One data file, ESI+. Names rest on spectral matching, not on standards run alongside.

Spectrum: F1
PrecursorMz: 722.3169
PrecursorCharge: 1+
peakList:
- {Mz: 53.079, i: 50}
- {Mz: 56.050, i: 117, annotation: "C3H6N+"}
- {Mz: 70.066, i: 737, annotation: "C4H8N+"}
- {Mz: 84.875, i: 55}
- {Mz: 98.060, i: 77, annotation: "C5H8NO+"}
- {Mz: 101.071, i: 111, annotation: "C4H9N2O+"}
- {Mz: 115.087, i: 103, annotation: "C5H11N2O+"}
- {Mz: 126.055, i: 119, annotation: "C6H8NO2+"}
- {Mz: 187.109, i: 75, annotation: "C8H15N2O3+"}
- {Mz: 195.113, i: 129, annotation: "C10H15N2O2+"}
- {Mz: 203.118, i: 191, annotation: "C12H15N2O+"}
- {Mz: 216.099, i: 194}
- {Mz: 217.083, i: 124}
- {Mz: 226.119, i: 249, annotation: "C10H16N3O3+"}
- {Mz: 231.114, i: 78}
- {Mz: 234.110, i: 69, annotation: "C9H12N7O+"}
- {Mz: 244.127, i: 56}
- {Mz: 267.116, i: 262}
- {Mz: 295.112, i: 119}
- {Mz: 323.172, i: 167}
- {Mz: 331.162, i: 221, annotation: "C13H23N4O6+"}
- {Mz: 392.164, i: 79}
- {Mz: 428.215, i: 999, annotation: "C18H30N5O7+"}
- {Mz: 595.269, i: 70}
Likely formula C32H47N7O10S ([M+H]+, ion C32H48N7O10S+). Class: Polypeptides. Retention time: 4.2 min.
Candidates for C32H47N7O10S [M+H]+, with the chance of each: CS(=O)CCC(N)C(=O)NC(Cc1ccccc1)C(=O)N1CCCC1C(=O)N1CCCC1C(=O)NC(CCC(N)=O)C(=O)NC(CO)C(=O)O (in silico) 0.15; other 0.85

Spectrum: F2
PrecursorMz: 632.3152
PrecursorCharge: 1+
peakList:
- {Mz: 56.050, i: 34}
- {Mz: 65.972, i: 27}
- {Mz: 70.066, i: 152, annotation: "C4H8N+"}
- {Mz: 72.081, i: 36}
- {Mz: 84.045, i: 576, annotation: "C4H6NO+"}
- {Mz: 86.097, i: 862, annotation: "C5H12N+"}
- {Mz: 102.055, i: 999, annotation: "C4H8NO2+"}
- {Mz: 129.067, i: 99, annotation: "C5H9N2O2+"}
- {Mz: 130.050, i: 118, annotation: "C5H8NO3+"}
- {Mz: 132.102, i: 566, annotation: "C6H14NO2+"}
- {Mz: 141.067, i: 95, annotation: "C6H9N2O2+"}
- {Mz: 148.061, i: 43, annotation: "C5H10NO4+"}
- {Mz: 170.119, i: 40}
- {Mz: 195.078, i: 95, annotation: "C9H11N2O3+"}
- {Mz: 197.129, i: 800, annotation: "C10H17N2O2+"}
- {Mz: 213.087, i: 85, annotation: "C9H13N2O4+"}
- {Mz: 215.140, i: 826, annotation: "C10H19N2O3+"}
- {Mz: 225.123, i: 322, annotation: "C11H17N2O3+"}
- {Mz: 231.099, i: 92}
- {Mz: 241.083, i: 352, annotation: "C10H13N2O5+"}
- {Mz: 243.134, i: 575, annotation: "C11H19N2O4+"}
- {Mz: 243.730, i: 30}
- {Mz: 259.093, i: 391, annotation: "C10H15N2O6+"}
- {Mz: 261.146, i: 45}
- {Mz: 293.198, i: 32}
- {Mz: 326.172, i: 48, annotation: "C15H24N3O5+"}
- {Mz: 354.168, i: 188}
- {Mz: 372.178, i: 133, annotation: "C16H26N3O7+"}
Likely formula C27H45N5O12 ([M+H]+, ion C27H46N5O12+). Retention time: 4.4 min.

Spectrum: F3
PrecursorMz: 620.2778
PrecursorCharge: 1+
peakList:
- {Mz: 74.060, i: 144, annotation: "C3H8NO+"}
- {Mz: 84.045, i: 456, annotation: "C4H6NO+"}
- {Mz: 86.097, i: 999, annotation: "C5H12N+"}
- {Mz: 91.886, i: 78}
- {Mz: 102.055, i: 502, annotation: "C4H8NO2+"}
- {Mz: 125.107, i: 92, annotation: "C7H13N2+"}
- {Mz: 130.050, i: 317, annotation: "C5H8NO3+"}
- {Mz: 142.122, i: 183, annotation: "C8H16NO+"}
- {Mz: 148.061, i: 623, annotation: "C5H10NO4+"}
- {Mz: 152.107, i: 120, annotation: "C9H14NO+"}
- {Mz: 187.144, i: 270, annotation: "C9H19N2O2+"}
- {Mz: 190.063, i: 85}
- {Mz: 195.076, i: 137, annotation: "C9H11N2O3+"}
- {Mz: 197.129, i: 663, annotation: "C10H17N2O2+"}
- {Mz: 203.103, i: 142, annotation: "C8H15N2O4+"}
- {Mz: 213.087, i: 239, annotation: "C9H13N2O4+"}
- {Mz: 215.139, i: 181, annotation: "C10H19N2O3+"}
- {Mz: 223.756, i: 88}
- {Mz: 231.098, i: 215, annotation: "C9H15N2O5+"}
- {Mz: 241.082, i: 559, annotation: "C10H13N2O5+"}
- {Mz: 259.093, i: 560, annotation: "C10H15N2O6+"}
- {Mz: 259.116, i: 87}
- {Mz: 277.105, i: 106, annotation: "C13H15N3O4+•"}
- {Mz: 296.097, i: 94, annotation: "C10H18NO9+"}
- {Mz: 326.172, i: 259, annotation: "C15H24N3O5+"}
- {Mz: 388.135, i: 128, annotation: "C15H22N3O9+"}
- {Mz: 466.065, i: 96}
- {Mz: 559.240, i: 88}
Likely formula C25H41N5O13 ([M+H]+, ion C25H42N5O13+). Class: Polypeptides. Retention time: 1.2 min.
Candidates for C25H41N5O13 [M+H]+, with the chance of each: CC(C)CC(N)C(=O)NC(C(=O)NC(CCC(=O)O)C(=O)NC(CCC(=O)O)C(=O)NC(CCC(=O)O)C(=O)O)C(C)O (in silico) 0.09; CCC(C)C(N)C(=O)NC(C(=O)NC(CCC(=O)O)C(=O)NC(CCC(=O)O)C(=O)NC(CCC(=O)O)C(=O)O)C(C)O (in silico) 0.04; other 0.87

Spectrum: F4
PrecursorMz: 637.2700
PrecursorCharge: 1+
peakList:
- {Mz: 53.918, i: 24}
- {Mz: 56.050, i: 34}
- {Mz: 70.066, i: 908, annotation: "C4H8N+"}
- {Mz: 71.069, i: 36}
- {Mz: 80.110, i: 32}
- {Mz: 86.097, i: 101, annotation: "C5H12N+"}
- {Mz: 120.081, i: 47, annotation: "C8H10N+"}
- {Mz: 136.076, i: 44, annotation: "C8H10NO+"}
- {Mz: 183.150, i: 70, annotation: "C10H19N2O+"}
- {Mz: 196.061, i: 55, annotation: "C9H10NO4+"}
- {Mz: 197.063, i: 39}
- {Mz: 217.134, i: 117, annotation: "C13H17N2O+"}
- {Mz: 218.137, i: 82}
- {Mz: 229.155, i: 999, annotation: "C11H21N2O3+"}
- {Mz: 231.098, i: 86, annotation: "C9H15N2O5+"}
- {Mz: 232.101, i: 51}
- {Mz: 245.129, i: 51, annotation: "C14H17N2O2+"}
- {Mz: 246.133, i: 37}
- {Mz: 277.085, i: 40}
- {Mz: 279.096, i: 43, annotation: "C11H16N2NaO5+"}
- {Mz: 297.092, i: 105}
- {Mz: 325.087, i: 88}
- {Mz: 327.102, i: 94}
- {Mz: 345.111, i: 63}
- {Mz: 355.096, i: 84, annotation: "C9H20N2NaO11+"}
- {Mz: 524.759, i: 34}
Composition C27H42N4NaO12+; not identified further. Another ion of the same compound would help confirm this. Retention time: 4.4 min.

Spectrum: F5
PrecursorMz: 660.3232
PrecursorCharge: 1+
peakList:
- {Mz: 50.037, i: 46}
- {Mz: 72.081, i: 60, annotation: "C4H10N+"}
- {Mz: 84.045, i: 68, annotation: "C4H6NO+"}
- {Mz: 86.060, i: 246, annotation: "C4H8NO+"}
- {Mz: 86.097, i: 621, annotation: "C5H12N+"}
- {Mz: 89.872, i: 60}
- {Mz: 102.055, i: 98, annotation: "C4H8NO2+"}
- {Mz: 130.050, i: 62, annotation: "C5H8NO3+"}
- {Mz: 131.081, i: 115, annotation: "C5H11N2O2+"}
- {Mz: 143.082, i: 211, annotation: "C6H11N2O2+"}
- {Mz: 143.118, i: 222, annotation: "C7H15N2O+"}
- {Mz: 159.077, i: 236, annotation: "C6H11N2O3+"}
- {Mz: 171.077, i: 999, annotation: "C7H11N2O3+"}
- {Mz: 171.113, i: 70, annotation: "C8H15N2O2+"}
- {Mz: 182.886, i: 54}
- {Mz: 188.103, i: 88, annotation: "C7H14N3O3+"}
- {Mz: 203.139, i: 139, annotation: "C9H19N2O3+"}
- {Mz: 203.866, i: 61}
- {Mz: 225.089, i: 68, annotation: "C11H9N6+"}
- {Mz: 284.160, i: 297, annotation: "C13H22N3O4+"}
- {Mz: 373.209, i: 632, annotation: "C16H29N4O6+"}
- {Mz: 519.330, i: 61, annotation: "C26H43N6O5+"}
Likely formula C27H45N7O12 ([M+H]+, ion C27H46N7O12+). Retention time: 1.6 min.

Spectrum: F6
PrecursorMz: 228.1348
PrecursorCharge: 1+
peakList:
- {Mz: 55.935, i: 42}
- {Mz: 85.040, i: 78, annotation: "C3H5N2O+"}
- {Mz: 105.935, i: 60}
- {Mz: 113.035, i: 59, annotation: "C4H5N2O2+"}
- {Mz: 113.108, i: 55, annotation: "C6H13N2+"}
- {Mz: 128.951, i: 121}
- {Mz: 135.945, i: 40}
- {Mz: 141.102, i: 506, annotation: "C7H13N2O+ loss of C3H5NO2"}
- {Mz: 146.961, i: 30}
- {Mz: 163.941, i: 288}
- {Mz: 169.097, i: 235, annotation: "C8H13N2O2+ loss of C2H5NO"}
- {Mz: 181.951, i: 62}
- {Mz: 186.957, i: 108}
- {Mz: 211.108, i: 999, annotation: "C10H15N2O3+ loss of NH3"}
- {Mz: 228.135, i: 31, annotation: "C10H18N3O3+ precursor"}
Likely formula C10H17N3O3 ([M+H]+, ion C10H18N3O3+). Class: Carboxylic acids and derivatives. Retention time: 1.5 min.
Candidates for C10H17N3O3 [M+H]+, with the chance of each: CC(C)CC1NC(=O)C(CC(N)=O)NC1=O 0.22; Cordycedipeptide A, CCC(C)C1NC(=O)C(CC(N)=O)NC1=O 0.09; other 0.69

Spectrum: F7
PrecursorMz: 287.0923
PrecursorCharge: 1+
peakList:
- {Mz: 107.049, i: 800, annotation: "C7H7O+"}
- {Mz: 139.039, i: 398, annotation: "C7H7O3+"}
- {Mz: 163.039, i: 242, annotation: "C9H7O3+"}
- {Mz: 181.050, i: 999, annotation: "C9H9O4+"}
- {Mz: 193.050, i: 169, annotation: "C10H9O4+ loss of C6H6O"}
- {Mz: 269.081, i: 37}
- {Mz: 287.092, i: 195, annotation: "C16H15O5+ precursor"}
Likely formula C16H14O5 ([M+H]+, ion C16H15O5+). Retention time: 8.3 min.
Candidates for C16H14O5 [M+H]+, with the chance of each: O=C1c2c(O)cc(O)cc2OCC1Cc1ccc(O)cc1 0.09; O=C(CCc1ccc(O)cc1)c1cc2c(cc1O)OCO2 (in silico) 0.05; other 0.86

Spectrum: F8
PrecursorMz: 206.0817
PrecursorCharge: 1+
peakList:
- {Mz: 118.065, i: 781, annotation: "C8H8N+ (piece *c1c[nH]c2ccccc12)"}
- {Mz: 130.065, i: 559, annotation: "C9H8N+ indolylmethyl (quinolinium)"}
- {Mz: 131.073, i: 26}
- {Mz: 132.081, i: 158, annotation: "C9H10N+ (piece *Cc1c[nH]c2ccccc12)"}
- {Mz: 144.081, i: 159, annotation: "C10H10N+ loss of CH2O3"}
- {Mz: 146.060, i: 621, annotation: "C9H8NO+ loss of C2H4O2"}
- {Mz: 160.076, i: 999, annotation: "C10H10NO+ loss of CH2O2"}
- {Mz: 170.060, i: 375, annotation: "C11H8NO+ loss of 2 H2O"}
- {Mz: 188.071, i: 999, annotation: "C11H10NO2+ loss of H2O"}
- {Mz: 206.082, i: 665, annotation: "C11H12NO3+ precursor"}
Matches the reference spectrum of Indolelactic acid. Formula C11H11NO3, ion [M+H]+, structure O=C(O)C(O)Cc1c[nH]c2ccccc12. Compound class: Indoles and derivatives. Retention time: 5.1 min.

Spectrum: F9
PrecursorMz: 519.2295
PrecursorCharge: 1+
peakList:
- {Mz: 56.050, i: 31}
- {Mz: 70.066, i: 94, annotation: "C4H8N+"}
- {Mz: 84.045, i: 739, annotation: "C4H6NO+"}
- {Mz: 86.097, i: 555, annotation: "C5H12N+"}
- {Mz: 102.055, i: 833, annotation: "C4H8NO2+"}
- {Mz: 113.072, i: 48, annotation: "C5H9N2O+"}
- {Mz: 129.067, i: 104, annotation: "C5H9N2O2+"}
- {Mz: 129.103, i: 40, annotation: "C6H13N2O+"}
- {Mz: 130.050, i: 340, annotation: "C5H8NO3+"}
- {Mz: 141.067, i: 83, annotation: "C6H9N2O2+"}
- {Mz: 148.061, i: 434, annotation: "C5H10NO4+"}
- {Mz: 170.119, i: 34}
- {Mz: 195.077, i: 71, annotation: "C9H11N2O3+"}
- {Mz: 197.129, i: 626, annotation: "C10H17N2O2+"}
- {Mz: 213.088, i: 85, annotation: "C9H13N2O4+"}
- {Mz: 215.139, i: 656, annotation: "C10H19N2O3+"}
- {Mz: 225.124, i: 338, annotation: "C11H17N2O3+"}
- {Mz: 225.179, i: 33}
- {Mz: 241.082, i: 529, annotation: "C10H13N2O5+"}
- {Mz: 243.134, i: 188, annotation: "C11H19N2O4+"}
- {Mz: 244.130, i: 76, annotation: "C10H18N3O4+"}
- {Mz: 259.093, i: 999, annotation: "C10H15N2O6+"}
- {Mz: 277.103, i: 193, annotation: "C10H17N2O7+"}
- {Mz: 326.173, i: 42}
- {Mz: 354.167, i: 128, annotation: "C16H24N3O6+"}
- {Mz: 418.692, i: 31}
- {Mz: 441.154, i: 34}
- {Mz: 512.320, i: 35}
Likely formula C21H34N4O11 ([M+H]+, ion C21H35N4O11+). Class: Polypeptides. Retention time: 1.3 min.
Candidates for C21H34N4O11 [M+H]+, with the chance of each: CC(C)CC(NC(=O)C(N)CCC(=O)O)C(=O)NC(CCC(=O)O)C(=O)NC(CCC(=O)O)C(=O)O (in silico) 0.15; other 0.85

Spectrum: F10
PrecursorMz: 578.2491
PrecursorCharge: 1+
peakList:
- {Mz: 56.050, i: 49, annotation: "C3H6N+"}
- {Mz: 61.011, i: 23}
- {Mz: 70.066, i: 59, annotation: "C4H8N+"}
- {Mz: 82.065, i: 37}
- {Mz: 84.045, i: 46, annotation: "C4H6NO+"}
- {Mz: 86.097, i: 349, annotation: "C5H12N+"}
- {Mz: 102.055, i: 81, annotation: "C4H8NO2+"}
- {Mz: 104.053, i: 74, annotation: "C4H10NS+"}
- {Mz: 127.087, i: 999, annotation: "C6H11N2O+"}
- {Mz: 132.102, i: 358, annotation: "C6H14NO2+"}
- {Mz: 155.082, i: 43, annotation: "C7H11N2O2+"}
- {Mz: 175.090, i: 685, annotation: "C7H15N2OS+"}
- {Mz: 181.061, i: 58, annotation: "C8H9N2O3+"}
- {Mz: 186.059, i: 26}
- {Mz: 199.071, i: 61, annotation: "C8H11N2O4+"}
- {Mz: 201.123, i: 58, annotation: "C9H17N2O3+"}
- {Mz: 203.085, i: 354}
- {Mz: 227.066, i: 71, annotation: "C9H11N2O5+"}
- {Mz: 229.120, i: 25}
- {Mz: 233.095, i: 26}
- {Mz: 245.076, i: 99, annotation: "C9H13N2O6+"}
- {Mz: 247.130, i: 66, annotation: "C10H19N2O5+"}
- {Mz: 261.091, i: 42}
- {Mz: 312.157, i: 40}
- {Mz: 332.129, i: 71}
- {Mz: 358.161, i: 74, annotation: "C15H24N3O7+"}
- {Mz: 376.172, i: 44, annotation: "C15H26N3O8+"}
- {Mz: 447.157, i: 31}
Likely formula C23H39N5O10S ([M+H]+, ion C23H40N5O10S+). Class: Carboxylic acids and derivatives. Retention time: 3.7 min.
Candidates for C23H39N5O10S [M+H]+, with the chance of each: CCC(C)C(NC(=O)C(CC(=O)O)NC(=O)C(CCC(=O)O)NC(=O)C(CCSC)NC(=O)C(C)N)C(=O)O (in silico) 0.10; other 0.90

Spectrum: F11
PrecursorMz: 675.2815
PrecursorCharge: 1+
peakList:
- {Mz: 70.066, i: 999, annotation: "C4H8N+"}
- {Mz: 72.081, i: 179, annotation: "C4H10N+"}
- {Mz: 74.001, i: 32}
- {Mz: 81.906, i: 36}
- {Mz: 102.055, i: 44, annotation: "C4H8NO2+"}
- {Mz: 116.071, i: 40, annotation: "C5H10NO2+"}
- {Mz: 125.832, i: 32}
- {Mz: 148.061, i: 35}
- {Mz: 157.098, i: 236, annotation: "C7H13N2O2+"}
- {Mz: 185.093, i: 280, annotation: "C8H13N2O3+"}
- {Mz: 199.072, i: 52, annotation: "C8H11N2O4+"}
- {Mz: 217.081, i: 83, annotation: "C8H13N2O5+"}
- {Mz: 227.066, i: 103, annotation: "C9H11N2O5+"}
- {Mz: 235.093, i: 267, annotation: "C8H15N2O6+"}
- {Mz: 245.078, i: 160}
- {Mz: 296.126, i: 39}
- {Mz: 332.146, i: 789, annotation: "C13H22N3O7+"}
- {Mz: 507.504, i: 37}
- {Mz: 565.935, i: 37}
Likely formula C27H42N6O14 ([M+H]+, ion C27H43N6O14+). Retention time: 1.6 min.
Candidates for C27H42N6O14 [M+H]+, with the chance of each: CC(C)C(NC(=O)C(CC(=O)O)NC(=O)C(N)CCC(=O)O)C(=O)N1CCCC1C(=O)NC(CO)C(=O)NC(CCC(=O)O)C(=O)O (in silico) 0.10; other 0.90

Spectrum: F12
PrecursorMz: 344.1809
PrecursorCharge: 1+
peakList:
- {Mz: 55.055, i: 34}
- {Mz: 70.066, i: 494, annotation: "C4H8N+"}
- {Mz: 72.081, i: 685, annotation: "C4H10N+"}
- {Mz: 84.045, i: 52, annotation: "C4H6NO+"}
- {Mz: 84.081, i: 53, annotation: "C5H10N+"}
- {Mz: 86.097, i: 110, annotation: "C5H12N+"}
- {Mz: 102.055, i: 134, annotation: "C4H8NO2+"}
- {Mz: 110.072, i: 32}
- {Mz: 116.071, i: 999, annotation: "C5H10NO2+"}
- {Mz: 129.102, i: 37}
- {Mz: 181.097, i: 31}
- {Mz: 183.113, i: 39}
- {Mz: 183.149, i: 27}
- {Mz: 185.165, i: 20}
- {Mz: 187.108, i: 21}
- {Mz: 188.111, i: 31}
- {Mz: 199.108, i: 26}
- {Mz: 201.124, i: 465, annotation: "C9H17N2O3+"}
- {Mz: 227.103, i: 120, annotation: "C10H15N2O4+"}
- {Mz: 229.119, i: 352, annotation: "C10H17N2O4+"}
- {Mz: 229.155, i: 32}
Likely formula C15H25N3O6 ([M+H]+, ion C15H26N3O6+). Class: Carboxylic acids and derivatives. Retention time: 1.1 min.
Candidates for C15H25N3O6 [M+H]+, with the chance of each: Val-Glu-Pro, CC(C)C(N)C(=O)NC(CCC(=O)O)C(=O)N1CCCC1C(=O)O 0.38; Glu-Val-Pro, CC(C)C(NC(=O)C(N)CCC(=O)O)C(=O)N1CCCC1C(=O)O 0.11; other 0.51

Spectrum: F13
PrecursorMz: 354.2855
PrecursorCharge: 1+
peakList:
- {Mz: 57.070, i: 24}
- {Mz: 59.050, i: 167, annotation: "C3H7O+"}
- {Mz: 87.044, i: 85, annotation: "C4H7O2+"}
- {Mz: 103.076, i: 999, annotation: "C5H11O2+"}
- {Mz: 163.133, i: 28}
- {Mz: 249.044, i: 133}
- {Mz: 252.031, i: 29}
- {Mz: 267.054, i: 77}
Likely formula C17H36O6 ([M+NH4]+, ion C17H40NO6+). Class: Organooxygen compounds. Retention time: 10.4 min.
Candidates for C17H36O6 [M+NH4]+, with the chance of each: CCCCOCCOCCOCOCCOCCOCCCC 0.42; other 0.58

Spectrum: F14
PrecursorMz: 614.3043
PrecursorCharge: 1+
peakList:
- {Mz: 56.050, i: 27}
- {Mz: 70.066, i: 142, annotation: "C4H8N+"}
- {Mz: 72.081, i: 31}
- {Mz: 84.045, i: 563, annotation: "C4H6NO+"}
- {Mz: 86.097, i: 480, annotation: "C5H12N+"}
- {Mz: 102.055, i: 999, annotation: "C4H8NO2+"}
- {Mz: 129.066, i: 87, annotation: "C5H9N2O2+"}
- {Mz: 130.050, i: 138, annotation: "C5H8NO3+"}
- {Mz: 132.102, i: 333, annotation: "C6H14NO2+"}
- {Mz: 141.066, i: 57, annotation: "C6H9N2O2+"}
- {Mz: 195.077, i: 56, annotation: "C9H11N2O3+"}
- {Mz: 197.129, i: 754, annotation: "C10H17N2O2+"}
- {Mz: 213.087, i: 39}
- {Mz: 225.124, i: 256, annotation: "C11H17N2O3+"}
- {Mz: 231.098, i: 29}
- {Mz: 241.082, i: 481, annotation: "C10H13N2O5+"}
- {Mz: 243.134, i: 554, annotation: "C11H19N2O4+"}
- {Mz: 259.093, i: 340, annotation: "C10H15N2O6+"}
- {Mz: 261.145, i: 69, annotation: "C11H21N2O5+"}
- {Mz: 308.162, i: 48, annotation: "C15H22N3O4+"}
- {Mz: 326.172, i: 52, annotation: "C15H24N3O5+"}
- {Mz: 328.164, i: 21}
- {Mz: 354.166, i: 231, annotation: "C16H24N3O6+"}
- {Mz: 372.178, i: 39}
- {Mz: 521.370, i: 22}
Likely formula C27H43N5O11 ([M+H]+, ion C27H44N5O11+). Retention time: 6.0 min.
Candidates for C27H43N5O11 [M+H]+, with the chance of each: CC(C)CC(NC(=O)C(CCC(=O)O)NC(=O)C(CCC(=O)O)NC(=O)C(CC(C)C)NC(=O)C1CCC(=O)N1)C(=O)O (in silico) 0.11; CCC(C)C(NC(=O)C(CCC(=O)O)NC(=O)C(CCC(=O)O)NC(=O)C(NC(=O)C1CCC(=O)N1)C(C)CC)C(=O)O (in silico) 0.05; other 0.84

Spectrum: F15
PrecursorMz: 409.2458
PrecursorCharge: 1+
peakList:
- {Mz: 70.066, i: 94, annotation: "C4H8N+"}
- {Mz: 83.061, i: 233, annotation: "C4H7N2+"}
- {Mz: 86.097, i: 25}
- {Mz: 136.076, i: 20}
- {Mz: 139.123, i: 999, annotation: "C8H15N2+"}
- {Mz: 167.118, i: 529, annotation: "C9H15N2O+"}
- {Mz: 195.113, i: 843, annotation: "C10H15N2O2+"}
- {Mz: 215.139, i: 122, annotation: "C10H19N2O3+"}
- {Mz: 292.166, i: 22}
Likely formula C20H32N4O5 ([M+H]+, ion C20H33N4O5+). Class: Carboxylic acids and derivatives. Retention time: 3.8 min.

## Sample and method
Source: Sutterella wadsworthensis
Mass spectrometer: Q Exactive
Sample: method: C18 reverse phase, positive mode, Q Exactive; time: 48 h; setting: anaerobic culture; medium: diluted BHI (5x) with added chemical compounds; extract: methanol-water (1:1)
Dataset: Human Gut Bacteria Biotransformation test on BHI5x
